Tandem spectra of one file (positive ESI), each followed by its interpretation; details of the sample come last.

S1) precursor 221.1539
203.1433:100 = C14H19O+ loss of H2O,
94.0652:80,
119.0856:48 = C9H11+,
137.0710:47,
161.1326:36 = C12H17+ loss of C2H4O2,
163.1119:33 = C11H15O+ loss of C3H6O,
185.1326:32 = C14H17+ loss of 2 H2O,
221.1524:32 = C14H21O2+ precursor,
175.1483:29 = C13H19+ loss of CH2O2,
159.1170:27 = C12H15+ loss of C2H6O2,
133.1012:26 = C10H13+ loss of C4H8O2,
161.0962:23 = C11H13O+ loss of C3H8O,
105.0700:21 = C8H9+,
107.0856:19 = C8H11+
-> Ion formula C14H21O2+; adduct and structure open. (p = 1.00). Elutes at 544 s.

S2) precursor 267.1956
249.1852:100 = C16H25O2+ loss of H2O,
267.1956:78 = C16H27O3+ precursor,
95.0492:48 = C6H7O+,
95.0856:39 = C7H11+,
81.0701:38 = C6H9+,
107.0856:31 = C8H11+,
93.0700:28 = C7H9+,
121.1013:26,
97.0649:22 = C6H9O+,
109.1013:21 = C8H13+,
133.1012:20 = C10H13+,
207.1744:18 = C14H23O+ loss of C2H4O2,
119.0856:18 = C9H11+,
98.9842:17
-> Ion formula C16H27O3+; adduct and structure open. (p = 1.00). Elutes at 545 s.

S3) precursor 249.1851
249.1850:100 = C16H25O2+ precursor,
231.1738:33 = C16H23O+ loss of H2O,
189.1638:33 = C14H21+ loss of C2H4O2,
133.1012:29 = C10H13+,
119.0856:26 = C9H11+,
147.1169:26 = C11H15+,
203.1796:25 = C15H23+ loss of CH2O2,
107.0856:24 = C8H11+,
95.0856:22 = C7H11+,
121.1013:20,
173.1326:20 = C13H17+ loss of C3H8O2,
161.1325:17 = C12H17+ loss of C4H8O2,
163.1483:17 = C12H19+ loss of C4H6O2,
213.1639:17 = C16H21+ loss of 2 H2O
-> Ion formula C16H25O2+; adduct and structure open. (p = 1.00). Elutes at 540 s.

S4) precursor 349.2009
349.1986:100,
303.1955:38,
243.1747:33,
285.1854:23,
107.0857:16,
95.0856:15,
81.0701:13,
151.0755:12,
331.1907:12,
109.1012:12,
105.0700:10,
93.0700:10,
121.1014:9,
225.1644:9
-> No annotation. Elutes at 538 s.

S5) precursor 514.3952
117.0911:100 = C6H13O2+,
175.1331:39 = C9H19O3+,
103.0755:26 = C5H11O2+,
87.0806:21 = C5H11O+,
89.0598:15 = C4H9O2+,
233.1747:13 = C12H25O4+,
115.0755:13 = C6H11O2+,
145.1224:11 = C8H17O2+,
171.1382:10 = C10H19O2+,
131.1068:10 = C7H15O2+,
87.0443:9 = C4H7O2+,
101.0963:7 = C6H13O+,
189.1487:7 = C10H21O3+,
101.0599:7 = C5H9O2+
-> Likely formula C25H52O9 ([M+NH4]+, ion C25H56NO9+). Class: Organooxygen compounds. (p = 0.95). Elutes at 537 s.

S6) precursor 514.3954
131.1068:100 = C7H15O2+,
87.0806:95 = C5H11O+,
117.0911:45 = C6H13O2+,
145.1225:38 = C8H17O2+,
189.1487:26 = C10H21O3+,
103.0755:24 = C5H11O2+,
101.0962:19 = C6H13O+,
175.1332:14 = C9H19O3+,
115.0755:10 = C6H11O2+,
161.1173:9 = C8H17O3+,
101.0598:8 = C5H9O2+,
81.0702:7 = C6H9+,
186.2216:7 = C12H28N+,
87.0442:7 = C4H7O2+
-> Likely formula C25H52O9 ([M+NH4]+, ion C25H56NO9+). Class: Organooxygen compounds. (p = 0.93). Elutes at 547 s.

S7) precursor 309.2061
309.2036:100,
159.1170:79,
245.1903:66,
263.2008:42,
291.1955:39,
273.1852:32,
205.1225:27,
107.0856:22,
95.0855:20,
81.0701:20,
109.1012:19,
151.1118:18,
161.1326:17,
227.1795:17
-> No annotation. Elutes at 538 s.

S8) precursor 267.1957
249.1852:100 = C16H25O2+ loss of H2O,
189.1639:21,
267.1945:21 = C16H27O3+ precursor,
147.1169:18 = C11H15+,
203.1796:17 = C15H23+ loss of CH2O2 + H2O,
133.1012:16 = C10H13+,
95.0856:16 = C7H11+,
163.1482:15 = C12H19+,
221.1899:14 = C15H25O+ loss of CH2O2,
107.0855:13 = C8H11+,
121.1013:12,
161.1326:11 = C12H17+,
81.0701:11 = C6H9+,
231.1745:11
-> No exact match. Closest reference: b-Caryophyllene oxide, C=C1CCC2OC2(C)CCC2C1CC2(C)C ([M+H]+ 221.1900), shifted by +46.0055 (+CH2O2). 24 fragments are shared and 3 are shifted. So [M+H]+ of C16H26O3. The formula is firmer than the structure. Elutes at 536 s.

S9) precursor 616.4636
117.0911:100 = C6H13O2+,
175.1331:42 = C9H19O3+,
233.1751:15 = C12H25O4+,
115.0755:14 = C6H11O2+,
99.0806:6 = C6H11O+,
101.0962:5 = C6H13O+
-> PPG (10), CC(O)COC(C)COC(C)COC(C)COC(C)COC(C)COC(C)COC(C)COC(C)COC(C)CO or a close isomer (C30H62O11, [M+NH4]+). Class: Organooxygen compounds. (p = 0.95). Elutes at 543 s.
Candidates for C30H62O11 [M+NH4]+, with the chance of each: PPG (10), CC(O)COC(C)COC(C)COC(C)COC(C)COC(C)COC(C)COC(C)COC(C)COC(C)CO: 48% | CC(O)COC(C)COC(C)COC(C)COC(C)COCC(C)OCC(C)OCC(C)OCC(C)OCC(C)O: 10% | something else: 42%

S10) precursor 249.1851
231.1744:100 = C16H23O+ loss of H2O,
249.1849:56 = C16H25O2+ precursor,
161.0961:36 = C11H13O+ loss of C5H12O,
191.1430:8 = C13H19O+ loss of C3H6O,
133.1011:8 = C10H13+,
189.1637:8 = C14H21+ loss of C2H4O2,
147.1168:7 = C11H15+,
175.1117:6 = C12H15O+ loss of C4H10O,
213.1637:6 = C16H21+ loss of 2 H2O,
189.1274:6 = C13H17O+ loss of C3H8O,
173.1324:5 = C13H17+ loss of C3H8O2,
119.0855:5 = C9H11+
-> Ion formula C16H25O2+; adduct and structure open. (p = 1.00). Elutes at 546 s.

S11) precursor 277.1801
277.1792:100 = C17H25O3+ precursor,
235.1695:63 = C15H23O2+ loss of C2H2O,
101.0598:28 = C5H9O2+,
171.1381:18 = C10H19O2+,
259.1698:9 = C17H23O2+ loss of H2O,
179.1068:9 = C11H15O2+ loss of C6H10O,
121.1013:7,
95.0856:7 = C7H11+,
107.0856:7 = C8H11+,
81.0701:6 = C6H9+,
119.0857:6 = C9H11+,
93.0700:6 = C7H9+,
159.1171:5 = C12H15+,
161.0962:5 = C11H13O+
-> Ion formula C17H25O3+; adduct and structure open. (p = 1.00). Elutes at 544 s.

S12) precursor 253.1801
121.1013:100,
235.1693:86 = C15H23O2+ loss of H2O,
119.0856:61 = C9H11+,
105.0336:58 = C7H5O+,
217.1590:55 = C15H21O+ loss of 2 H2O,
109.1013:55 = C8H13+,
235.0758:53,
95.0856:49 = C7H11+,
81.0701:49 = C6H9+,
175.1482:47 = C13H19+ loss of C2H6O3,
127.0754:46 = C7H11O2+,
107.0856:39 = C8H11+,
133.1012:38 = C10H13+,
159.1169:38 = C12H15+ loss of C3H10O3
-> Likely formula C15H24O3 ([M+H]+, ion C15H25O3+). (p = 0.95). Elutes at 546 s.

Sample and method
Source given for the study: environmental samples
Instrument: Q Exactive
Preparation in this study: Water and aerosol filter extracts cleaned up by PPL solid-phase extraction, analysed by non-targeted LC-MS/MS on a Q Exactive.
Material: aerosol filter extract
Project: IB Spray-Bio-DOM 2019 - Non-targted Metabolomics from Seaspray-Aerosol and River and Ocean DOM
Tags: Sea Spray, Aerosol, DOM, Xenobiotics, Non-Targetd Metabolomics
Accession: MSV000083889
